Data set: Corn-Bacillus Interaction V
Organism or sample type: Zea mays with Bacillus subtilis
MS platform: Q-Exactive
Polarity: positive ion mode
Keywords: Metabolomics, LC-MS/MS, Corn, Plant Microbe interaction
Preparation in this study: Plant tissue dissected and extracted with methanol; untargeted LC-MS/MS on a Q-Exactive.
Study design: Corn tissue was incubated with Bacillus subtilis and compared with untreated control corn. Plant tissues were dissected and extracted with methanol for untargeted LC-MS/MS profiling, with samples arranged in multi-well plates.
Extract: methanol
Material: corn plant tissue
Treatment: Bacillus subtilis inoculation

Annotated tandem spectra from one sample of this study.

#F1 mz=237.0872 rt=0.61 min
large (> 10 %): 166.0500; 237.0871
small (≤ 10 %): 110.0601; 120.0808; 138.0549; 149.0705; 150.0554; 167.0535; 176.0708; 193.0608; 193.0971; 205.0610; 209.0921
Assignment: Ion C11H13N2O4+, likely [M+H]+ of C11H12N2O4; structure open.
Peak formulas, by exact mass: 237.0871: precursor; 205.0610: C10H9N2O3+ loss of CH4O; 193.0971: C10H13N2O2+ loss of CO2; 166.0500: C8H8NO3+ loss of C3H5NO; 138.0549: C7H8NO2+ loss of C4H5NO2; 120.0808: C8H10N+ loss of C3H3NO4; 110.0601: C6H8NO+ loss of C5H5NO3

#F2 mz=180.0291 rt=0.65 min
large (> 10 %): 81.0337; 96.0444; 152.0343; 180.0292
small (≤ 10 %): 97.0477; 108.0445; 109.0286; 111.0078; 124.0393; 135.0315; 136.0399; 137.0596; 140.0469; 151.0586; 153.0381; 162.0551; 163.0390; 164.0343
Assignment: The ion is C8H6NO4+. May be an in-source fragment.
Peak formulas, by exact mass: 180.0292: precursor; 152.0343: C7H6NO3+ loss of CO; 136.0399: C7H6NO2+ loss of CO2; 135.0315: C7H5NO2+•; 124.0393: C6H6NO2+ loss of C2O2; 111.0078: C5H3O3+ loss of C3H3NO; 109.0286: C6H5O2+ loss of C2HNO2; 108.0445: C6H6NO+ loss of C2O3; 96.0444: C5H6NO+ loss of C3O3; 81.0337: C5H5O+ loss of C3HNO3

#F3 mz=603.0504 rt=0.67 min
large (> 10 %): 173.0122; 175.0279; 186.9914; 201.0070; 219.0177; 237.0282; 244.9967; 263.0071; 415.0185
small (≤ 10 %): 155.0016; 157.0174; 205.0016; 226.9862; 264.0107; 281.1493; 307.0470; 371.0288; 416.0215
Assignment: Not annotated.

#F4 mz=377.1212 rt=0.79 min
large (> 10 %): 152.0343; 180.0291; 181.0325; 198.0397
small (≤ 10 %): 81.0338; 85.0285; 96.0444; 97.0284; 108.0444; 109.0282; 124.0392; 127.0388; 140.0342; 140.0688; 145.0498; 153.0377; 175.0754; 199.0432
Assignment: Level 3: related to the [M+NH4]+ ion of HMBOA + O-Hex, COc1ccc2c(c1)OC(OC1OC(CO)C(O)C(O)C1O)C(=O)N2, with +O -CH2 (+1.9793 Da). That gives C14H17NO10 ([M+NH4]+). The link is tentative.
Peak formulas, by exact mass: 198.0397: C8H8NO5+ loss of C6H13NO5; 180.0291: C8H6NO4+ loss of C6H15NO6; 152.0343: C7H6NO3+; 145.0498: C6H9O4+; 124.0392: C6H6NO2+; 97.0284: C5H5O2+; 85.0285: C4H5O2+; 81.0338: C5H5O+

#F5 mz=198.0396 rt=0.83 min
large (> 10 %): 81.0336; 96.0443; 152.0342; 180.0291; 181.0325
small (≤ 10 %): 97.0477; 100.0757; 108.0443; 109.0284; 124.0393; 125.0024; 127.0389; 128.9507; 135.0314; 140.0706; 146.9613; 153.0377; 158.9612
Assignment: The ion is C8H8NO5+.
Peak formulas, by exact mass: 180.0291: C8H6NO4+ loss of H2O; 152.0342: C7H6NO3+ loss of CH2O2; 124.0393: C6H6NO2+ loss of C2H2O3; 109.0284: C6H5O2+ loss of C2H3NO3; 108.0443: C6H6NO+ loss of C2H2O4; 96.0443: C5H6NO+ loss of C3H2O4; 81.0336: C5H5O+ loss of C3H3NO4

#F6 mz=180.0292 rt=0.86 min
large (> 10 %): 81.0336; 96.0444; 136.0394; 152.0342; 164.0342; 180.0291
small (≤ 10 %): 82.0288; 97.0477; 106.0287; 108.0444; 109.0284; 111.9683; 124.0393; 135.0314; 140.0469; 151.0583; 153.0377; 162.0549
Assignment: The ion is C8H6NO4+.
Peak formulas, by exact mass: 180.0291: precursor; 152.0342: C7H6NO3+ loss of CO; 136.0394: C7H6NO2+ loss of CO2; 135.0314: C7H5NO2+•; 124.0393: C6H6NO2+ loss of C2O2; 109.0284: C6H5O2+ loss of C2HNO2; 108.0444: C6H6NO+ loss of C2O3; 96.0444: C5H6NO+ loss of C3O3; 81.0336: C5H5O+ loss of C3HNO3
Possible structures for C8H5NO4 [M+H]+ (probability): 0.28 7-hydroxy-4H-1,4-benzoxazine-2,3-dione, O=c1[nH]c2ccc(O)cc2oc1=O; 0.72 other

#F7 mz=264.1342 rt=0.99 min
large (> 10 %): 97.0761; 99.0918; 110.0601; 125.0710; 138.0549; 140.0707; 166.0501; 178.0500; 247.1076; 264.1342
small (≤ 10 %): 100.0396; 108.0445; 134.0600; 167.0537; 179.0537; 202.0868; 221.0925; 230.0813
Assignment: Ion C13H18N3O3+, likely [M+H]+ of C13H17N3O3; structure open.
Peak formulas, by exact mass: 264.1342: precursor; 247.1076: C13H15N2O3+ loss of NH3; 221.0925: C11H13N2O3+ loss of C2H5N; 202.0868: C12H12NO2+ loss of CH6N2O; 178.0500: C9H8NO3+ loss of C4H10N2; 166.0501: C8H8NO3+ loss of C5H10N2; 140.0707: C7H10NO2+ loss of C6H8N2O; 138.0549: C7H8NO2+ loss of C6H10N2O; 134.0600: C8H8NO+ loss of C5H10N2O2; 125.0710: C6H9N2O+ loss of C7H9NO2; 110.0601: C6H8NO+ loss of C7H10N2O2; 108.0445: C6H6NO+ loss of C7H12N2O2; 100.0396: C4H6NO2+ loss of C9H12N2O; 99.0918: C5H11N2+ loss of C8H7NO3; 97.0761: C5H9N2+ loss of C8H9NO3

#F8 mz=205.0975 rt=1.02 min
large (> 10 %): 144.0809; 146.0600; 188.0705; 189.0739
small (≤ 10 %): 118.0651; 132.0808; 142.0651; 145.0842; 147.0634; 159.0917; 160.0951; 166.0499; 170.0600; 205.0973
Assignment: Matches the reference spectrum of Tryptophan. Formula C11H12N2O2, ion [M+H]+, structure NC(Cc1c[nH]c2ccccc12)C(=O)O. The isomer O=C(O)CNCc1c[nH]c2ccccc12 fits about as well. (Indoles and derivatives).
Peak formulas, by exact mass: 205.0973: precursor; 188.0705: C11H10NO2+ loss of NH3; 170.0600: C11H8NO+ loss of H2O + NH3; 159.0917: C10H11N2+ loss of CH2O2; 146.0600: C9H8NO+ loss of C2H5NO; 144.0809: C10H10N+ loss of CH3NO2; 142.0651: C10H8N+ loss of CH5NO2; 132.0808: C9H10N+ loss of C2H3NO2; 118.0651: C8H8N+ loss of C3H5NO2

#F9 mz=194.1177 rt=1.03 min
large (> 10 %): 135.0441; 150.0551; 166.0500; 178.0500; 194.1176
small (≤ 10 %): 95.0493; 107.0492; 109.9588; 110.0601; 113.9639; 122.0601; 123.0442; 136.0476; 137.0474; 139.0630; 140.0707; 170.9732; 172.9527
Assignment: The ion is C11H16NO2+.
Peak formulas, by exact mass: 194.1176: precursor; 150.0551: C8H8NO2+ loss of C3H8; 140.0707: C7H10NO2+ loss of C4H6; 135.0441: C8H7O2+ loss of C3H9N; 123.0442: C7H7O2+ loss of C4H9N; 122.0601: C7H8NO+ loss of C4H8O; 110.0601: C6H8NO+ loss of C5H8O; 107.0492: C7H7O+ loss of C4H9NO; 95.0493: C6H7O+ loss of C5H9NO

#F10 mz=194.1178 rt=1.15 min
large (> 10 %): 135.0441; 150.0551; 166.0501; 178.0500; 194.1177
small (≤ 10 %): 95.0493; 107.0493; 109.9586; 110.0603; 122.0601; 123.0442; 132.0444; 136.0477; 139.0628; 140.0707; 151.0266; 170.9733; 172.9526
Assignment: The ion is C11H16NO2+.
Peak formulas, by exact mass: 194.1177: precursor; 150.0551: C8H8NO2+ loss of C3H8; 140.0707: C7H10NO2+ loss of C4H6; 135.0441: C8H7O2+ loss of C3H9N; 132.0444: C8H6NO+ loss of C3H10O; 123.0442: C7H7O2+ loss of C4H9N; 122.0601: C7H8NO+ loss of C4H8O; 107.0493: C7H7O+ loss of C4H9NO; 95.0493: C6H7O+ loss of C5H9NO

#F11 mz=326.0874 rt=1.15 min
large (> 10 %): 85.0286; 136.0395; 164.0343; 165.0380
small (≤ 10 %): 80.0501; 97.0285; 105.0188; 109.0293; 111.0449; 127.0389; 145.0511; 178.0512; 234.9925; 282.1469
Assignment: Ion C14H16NO8+, likely [M+H]+ of C14H15NO8; structure open.
Peak formulas, by exact mass: 164.0343: C8H6NO3+ loss of C6H10O5; 136.0395: C7H6NO2+ loss of C7H10O6; 127.0389: C6H7O3+ loss of C8H9NO5; 97.0285: C5H5O2+; 85.0286: C4H5O2+
Possible structures (probability): 0.06 DIBOA + O-Hex, O=C1C(OC2OC(CO)C(O)C(O)C2O)Oc2ccccc2N1O as [M+H-H2O]+; 0.04 O=C1Nc2c(OC3OC(CO)C(O)C(O)C3O)cccc2C1=O as [M+H]+ (in silico); 0.03 O=C1Nc2ccc(OC3OC(CO)C(O)C(O)C3O)cc2C1=O as [M+H]+ (in silico); 0.87 other

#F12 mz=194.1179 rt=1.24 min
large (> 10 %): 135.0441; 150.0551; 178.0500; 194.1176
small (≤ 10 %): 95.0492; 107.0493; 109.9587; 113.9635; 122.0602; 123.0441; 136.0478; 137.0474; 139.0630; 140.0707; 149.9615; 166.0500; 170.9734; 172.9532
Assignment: The ion is C11H16NO2+.
Peak formulas, by exact mass: 194.1176: precursor; 150.0551: C8H8NO2+ loss of C3H8; 140.0707: C7H10NO2+ loss of C4H6; 135.0441: C8H7O2+ loss of C3H9N; 123.0441: C7H7O2+ loss of C4H9N; 122.0602: C7H8NO+ loss of C4H8O; 107.0493: C7H7O+ loss of C4H9NO; 95.0492: C6H7O+ loss of C5H9NO

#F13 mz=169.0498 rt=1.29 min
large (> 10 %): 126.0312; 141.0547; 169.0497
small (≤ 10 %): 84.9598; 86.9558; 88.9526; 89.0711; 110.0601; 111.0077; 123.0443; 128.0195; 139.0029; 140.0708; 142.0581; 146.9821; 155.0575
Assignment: Ion C8H9O4+, likely [M+H]+ of C8H8O4; structure open. Class: Organooxygen compounds.
Peak formulas, by exact mass: 169.0497: precursor; 141.0547: C7H9O3+ loss of CO; 126.0312: C6H6O3+•; 111.0077: C5H3O3+ loss of C3H6O
Possible structures for C8H8O4 [M+H]+ (probability): 0.30 2,6-Dimethoxyquinone, COC1=CC(=O)C=C(OC)C1=O; 0.17 2,5-Dimethoxy-1,4-benzoquinone, COC1=CC(=O)C(OC)=CC1=O; 0.16 4,5-dimethoxycyclohexa-3,5-diene-1,2-dione, COC1=CC(=O)C(=O)C=C1OC; 0.08 3,5-dimethoxycyclohexa-3,5-diene-1,2-dione, COC1=CC(=O)C(=O)C(OC)=C1; 0.07 2,3-Dimethoxy-1,4-benzoquinone, COC1=C(OC)C(=O)C=CC1=O; 0.22 other

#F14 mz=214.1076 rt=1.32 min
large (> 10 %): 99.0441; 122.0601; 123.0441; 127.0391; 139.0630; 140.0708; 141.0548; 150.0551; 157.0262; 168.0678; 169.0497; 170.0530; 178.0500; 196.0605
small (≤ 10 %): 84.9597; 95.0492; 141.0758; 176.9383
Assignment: The ion is C10H16NO4+.
Peak formulas, by exact mass: 169.0497: C8H9O4+ loss of C2H7N; 150.0551: C8H8NO2+ loss of C2H8O2; 141.0548: C7H9O3+ loss of C3H7NO; 140.0708: C7H10NO2+ loss of C3H6O2; 139.0630: C7H9NO2+•; 127.0391: C6H7O3+ loss of C4H9NO; 123.0441: C7H7O2+ loss of C3H9NO2; 122.0601: C7H8NO+ loss of C3H8O3; 99.0441: C5H7O2+ loss of C5H9NO2; 95.0492: C6H7O+ loss of C4H9NO3

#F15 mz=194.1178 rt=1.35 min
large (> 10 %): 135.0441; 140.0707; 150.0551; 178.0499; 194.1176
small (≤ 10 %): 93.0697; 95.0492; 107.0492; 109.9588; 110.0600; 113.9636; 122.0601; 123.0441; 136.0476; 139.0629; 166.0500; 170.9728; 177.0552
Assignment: The ion is C11H16NO2+.
Peak formulas, by exact mass: 194.1176: precursor; 150.0551: C8H8NO2+ loss of C3H8; 140.0707: C7H10NO2+ loss of C4H6; 139.0629: C7H9NO2+•; 135.0441: C8H7O2+ loss of C3H9N; 123.0441: C7H7O2+ loss of C4H9N; 122.0601: C7H8NO+ loss of C4H8O; 107.0492: C7H7O+ loss of C4H9NO; 95.0492: C6H7O+ loss of C5H9NO

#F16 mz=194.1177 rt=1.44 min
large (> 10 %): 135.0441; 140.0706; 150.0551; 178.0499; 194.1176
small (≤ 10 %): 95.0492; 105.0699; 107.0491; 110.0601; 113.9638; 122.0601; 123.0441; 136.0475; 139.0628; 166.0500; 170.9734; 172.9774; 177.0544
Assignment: The ion is C11H16NO2+.
Peak formulas, by exact mass: 194.1176: precursor; 150.0551: C8H8NO2+ loss of C3H8; 140.0706: C7H10NO2+ loss of C4H6; 139.0628: C7H9NO2+•; 135.0441: C8H7O2+ loss of C3H9N; 123.0441: C7H7O2+ loss of C4H9N; 122.0601: C7H8NO+ loss of C4H8O; 110.0601: C6H8NO+ loss of C5H8O; 107.0491: C7H7O+ loss of C4H9NO; 105.0699: C8H9+ loss of C3H7NO2; 95.0492: C6H7O+ loss of C5H9NO

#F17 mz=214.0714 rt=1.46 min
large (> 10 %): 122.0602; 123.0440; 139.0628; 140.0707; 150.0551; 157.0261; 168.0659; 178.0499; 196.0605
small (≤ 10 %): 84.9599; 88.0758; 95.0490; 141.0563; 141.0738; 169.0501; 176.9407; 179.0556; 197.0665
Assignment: Ion C9H12NO5+, likely [M+H]+ of C9H11NO5; structure open.
Peak formulas, by exact mass: 196.0605: C9H10NO4+ loss of H2O; 178.0499: C9H8NO3+ loss of 2 H2O; 169.0501: C8H9O4+ loss of CH3NO; 168.0659: C8H10NO3+ loss of CH2O2; 150.0551: C8H8NO2+ loss of CH2O2 + H2O; 140.0707: C7H10NO2+ loss of C2H2O3; 139.0628: C7H9NO2+•; 123.0440: C7H7O2+ loss of C2H5NO3; 122.0602: C7H8NO+ loss of C2H4O4; 95.0490: C6H7O+ loss of C3H5NO4

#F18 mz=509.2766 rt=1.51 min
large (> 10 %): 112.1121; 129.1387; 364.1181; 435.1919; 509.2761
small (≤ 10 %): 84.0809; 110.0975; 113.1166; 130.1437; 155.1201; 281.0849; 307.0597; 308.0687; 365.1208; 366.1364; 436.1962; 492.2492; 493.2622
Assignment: Ion C28H37N4O5+, likely [M+H]+ of C28H36N4O5; structure open.
Peak formulas, by exact mass: 509.2761: precursor; 492.2492: C28H34N3O5+ loss of NH3; 435.1919: C25H27N2O5+ loss of C3H10N2; 364.1181: C21H18NO5+ loss of C7H19N3; 307.0597: C18H11O5+; 129.1387: C7H17N2+; 112.1121: C7H14N+; 84.0809: C5H10N+

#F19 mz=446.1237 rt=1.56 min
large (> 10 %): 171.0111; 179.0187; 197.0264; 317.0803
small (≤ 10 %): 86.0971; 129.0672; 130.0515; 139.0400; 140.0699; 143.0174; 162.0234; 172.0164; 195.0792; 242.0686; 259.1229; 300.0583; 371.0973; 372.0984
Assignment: Ion C17H24N3O9S+, likely [M+H]+ of C17H23N3O9S; structure open. Class: Carboxylic acids and derivatives.
Peak formulas, by exact mass: 317.0803: C12H17N2O6S+ loss of C5H7NO3; 197.0264: C9H9O3S+; 195.0792: C6H15N2O3S+; 179.0187: C5H7O7+; 171.0111: C7H7O3S+; 140.0699: C7H10NO2+; 86.0971: C5H12N+
Possible structures for C17H23N3O9S [M+H]+ (probability): 0.07 COc1cc(O)cc(SCC(NC(=O)CCC(N)C(=O)O)C(=O)NCC(=O)O)c1O; 0.04 Cc1c(O)cc(O)c(O)c1SCC(NC(=O)CCC(N)C(=O)O)C(=O)NCC(=O)O (in silico); 0.04 Cc1cc(O)c(O)c(O)c1SCC(NC(=O)CCC(N)C(=O)O)C(=O)NCC(=O)O (in silico); 0.03 Cc1c(SCC(NC(=O)CCC(N)C(=O)O)C(=O)NCC(=O)O)cc(O)c(O)c1O (in silico); 0.82 other

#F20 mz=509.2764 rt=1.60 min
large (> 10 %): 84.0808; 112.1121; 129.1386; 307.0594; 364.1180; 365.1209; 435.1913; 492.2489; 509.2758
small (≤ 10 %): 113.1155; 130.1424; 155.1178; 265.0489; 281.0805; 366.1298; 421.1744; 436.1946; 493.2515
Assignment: Ion C28H37N4O5+, likely [M+H]+ of C28H36N4O5; structure open.
Peak formulas, by exact mass: 509.2758: precursor; 492.2489: C28H34N3O5+ loss of NH3; 435.1913: C25H27N2O5+ loss of C3H10N2; 364.1180: C21H18NO5+ loss of C7H19N3; 307.0594: C18H11O5+; 265.0489: C16H9O4+; 155.1178: C8H15N2O+; 129.1386: C7H17N2+; 112.1121: C7H14N+; 84.0808: C5H10N+

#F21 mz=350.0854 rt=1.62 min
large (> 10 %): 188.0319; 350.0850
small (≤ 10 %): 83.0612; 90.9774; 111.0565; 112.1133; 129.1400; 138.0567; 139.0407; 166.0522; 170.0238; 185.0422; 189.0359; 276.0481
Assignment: Ion C14H17NNaO8+, likely [M+Na]+ of C14H17NO8; structure open.
Peak formulas, by exact mass: 350.0850: precursor; 276.0481: C11H11NNaO6+ loss of C3H6O2; 188.0319: C8H7NNaO3+ loss of C6H10O5; 185.0422: C6H10NaO5+ loss of C8H7NO3
Possible structures for C14H17NO8 [M+Na]+ (probability): 0.33 HBOA + O-Hex, O=C1Nc2ccccc2OC1OC1OC(CO)C(O)C(O)C1O; 0.05 O=C1Oc2ccccc2NC1OC1OC(CO)C(O)C(O)C1O; 0.62 other

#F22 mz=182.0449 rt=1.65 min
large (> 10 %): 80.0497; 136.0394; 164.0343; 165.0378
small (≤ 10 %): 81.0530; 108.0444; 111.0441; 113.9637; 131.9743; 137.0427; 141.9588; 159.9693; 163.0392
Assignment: C8H7NO4, [M+H]+: DIBOA or an isomer (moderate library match). O=C1C(O)Oc2ccccc2N1O. (Organoheterocyclic compounds / Benzoxazines).
Peak formulas, by exact mass: 164.0343: C8H6NO3+ loss of H2O; 136.0394: C7H6NO2+ loss of CH2O2; 108.0444: C6H6NO+ loss of C2H2O3; 80.0497: C5H6N+ loss of C3H2O4

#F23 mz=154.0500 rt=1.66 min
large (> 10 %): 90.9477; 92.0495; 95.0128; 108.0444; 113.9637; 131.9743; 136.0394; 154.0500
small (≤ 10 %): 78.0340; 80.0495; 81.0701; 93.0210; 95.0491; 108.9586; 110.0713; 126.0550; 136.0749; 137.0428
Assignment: Ion C7H8NO3+, likely [M+H]+ of C7H7NO3; structure open.
Peak formulas, by exact mass: 154.0500: precursor; 136.0394: C7H6NO2+ loss of H2O; 126.0550: C6H8NO2+ loss of CO; 108.0444: C6H6NO+ loss of CH2O2; 95.0128: C5H3O2+ loss of C2H5NO; 92.0495: C6H6N+ loss of CH2O3

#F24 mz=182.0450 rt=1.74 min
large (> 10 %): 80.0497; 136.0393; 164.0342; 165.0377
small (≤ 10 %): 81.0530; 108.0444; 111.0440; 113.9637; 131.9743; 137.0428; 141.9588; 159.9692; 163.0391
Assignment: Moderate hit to DIBOA, O=C1C(O)Oc2ccccc2N1O; C8H7NO4 as [M+H]+. The formula is firmer than the structure. Compound class: Benzoxazines.
Peak formulas, by exact mass: 164.0342: C8H6NO3+ loss of H2O; 136.0393: C7H6NO2+ loss of CH2O2; 108.0444: C6H6NO+ loss of C2H2O3; 80.0497: C5H6N+ loss of C3H2O4

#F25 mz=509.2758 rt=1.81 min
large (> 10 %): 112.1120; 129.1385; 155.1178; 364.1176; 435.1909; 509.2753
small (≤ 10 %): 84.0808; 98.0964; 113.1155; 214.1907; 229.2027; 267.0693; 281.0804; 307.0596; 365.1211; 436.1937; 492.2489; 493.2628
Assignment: Ion C28H37N4O5+, likely [M+H]+ of C28H36N4O5; structure open.
Peak formulas, by exact mass: 509.2753: precursor; 492.2489: C28H34N3O5+ loss of NH3; 435.1909: C25H27N2O5+ loss of C3H10N2; 364.1176: C21H18NO5+ loss of C7H19N3; 307.0596: C18H11O5+; 281.0804: C17H13O4+; 229.2027: C11H25N4O+; 214.1907: C11H24N3O+; 155.1178: C8H15N2O+; 129.1385: C7H17N2+; 112.1120: C7H14N+; 98.0964: C6H12N+; 84.0808: C5H10N+

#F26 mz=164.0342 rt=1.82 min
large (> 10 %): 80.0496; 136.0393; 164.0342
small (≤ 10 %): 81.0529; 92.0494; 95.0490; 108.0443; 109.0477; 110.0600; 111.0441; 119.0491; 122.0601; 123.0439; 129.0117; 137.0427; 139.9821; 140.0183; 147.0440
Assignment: The ion is C8H6NO3+.
Peak formulas, by exact mass: 164.0342: precursor; 136.0393: C7H6NO2+ loss of CO; 108.0443: C6H6NO+ loss of C2O2; 80.0496: C5H6N+ loss of C3O3
Possible structures for C8H5NO3 [M+H]+ (probability): 0.15 O=c1[nH]c2ccccc2oc1=O; 0.04 O=C1Oc2ccccc2C1=NO (in silico); 0.81 other

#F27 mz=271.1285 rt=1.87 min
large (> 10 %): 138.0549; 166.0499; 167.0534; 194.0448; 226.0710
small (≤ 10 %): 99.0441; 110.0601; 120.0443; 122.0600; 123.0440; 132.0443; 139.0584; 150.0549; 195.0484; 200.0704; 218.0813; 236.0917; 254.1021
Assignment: Tentative composition C12H19N2O5+.
Peak formulas, by exact mass: 226.0710: C10H12NO5+ loss of C2H7N; 218.0813: C12H12NO3+ loss of 2 H2O + NH3; 194.0448: C9H8NO4+ loss of C3H11NO; 166.0499: C8H8NO3+ loss of C4H11NO2; 150.0549: C8H8NO2+ loss of C4H11NO3; 138.0549: C7H8NO2+ loss of C5H11NO3; 132.0443: C8H6NO+ loss of C4H13NO4; 122.0600: C7H8NO+ loss of C5H11NO4; 110.0601: C6H8NO+ loss of C6H11NO4

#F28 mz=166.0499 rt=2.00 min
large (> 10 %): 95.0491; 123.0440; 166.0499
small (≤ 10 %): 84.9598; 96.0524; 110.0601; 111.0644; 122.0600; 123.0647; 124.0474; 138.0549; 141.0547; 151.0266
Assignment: Tentative: Coixol (C8H7NO3, [M+H]+), COc1ccc2[nH]c(=O)oc2c1, or a close isomer. Class: Organoheterocyclic compounds > Benzoxazoles.
Peak formulas, by exact mass: 166.0499: precursor; 151.0266: C7H5NO3+•; 138.0549: C7H8NO2+ loss of CO; 123.0440: C7H7O2+ loss of HNCO; 122.0600: C7H8NO+ loss of CO2; 110.0601: C6H8NO+ loss of C2O2; 95.0491: C6H7O+ loss of C2HNO2

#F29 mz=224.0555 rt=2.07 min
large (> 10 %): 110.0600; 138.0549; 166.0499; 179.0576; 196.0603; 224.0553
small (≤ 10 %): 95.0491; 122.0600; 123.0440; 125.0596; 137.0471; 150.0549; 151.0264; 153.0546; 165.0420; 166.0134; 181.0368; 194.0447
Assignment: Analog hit: HDMBOA | COc1ccc2c(c1)OC(O)C(=O)N2OC | [M+H]+ | delta -2.0157 | -H2. So [M+H]+ of C10H9NO5. The link is tentative.
Peak formulas, by exact mass: 224.0553: precursor; 166.0499: C8H8NO3+ loss of C2H2O2; 153.0546: C8H9O3+ loss of C2HNO2; 150.0549: C8H8NO2+ loss of C2H2O3; 138.0549: C7H8NO2+ loss of C3H2O3; 122.0600: C7H8NO+ loss of C3H2O4; 110.0600: C6H8NO+ loss of C4H2O4
